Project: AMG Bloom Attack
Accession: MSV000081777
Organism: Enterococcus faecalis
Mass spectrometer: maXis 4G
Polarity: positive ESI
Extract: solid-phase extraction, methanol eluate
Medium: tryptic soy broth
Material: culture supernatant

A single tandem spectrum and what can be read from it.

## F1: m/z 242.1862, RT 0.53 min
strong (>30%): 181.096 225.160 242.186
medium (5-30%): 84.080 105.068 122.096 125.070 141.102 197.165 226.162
Ion formula probably C12H24N3O2+. Estimated probability 0.69.
Assigned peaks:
84.080 = C5H10N+
105.068 = C8H9+
122.096 = C8H12N+
125.070 = C6H9N2O+
141.102 = C7H13N2O+
197.165 = C11H21N2O+ loss of CH3NO
225.160 = C12H21N2O2+ loss of NH3
242.186 = C12H24N3O2+ (precursor)
Structure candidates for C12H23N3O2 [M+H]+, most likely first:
3-(4-aminobutyl)-6-(2-methylpropyl)piperazine-2,5-dione, CC(C)CC1NC(=O)C(CCCCN)NC1=O (0.28)
3-(4-aminobutyl)-6-[(2S)-butan-2-yl]piperazine-2,5-dione, CCC(C)C1NC(=O)C(CCCCN)NC1=O (in silico) (0.07)
none of these (0.65)
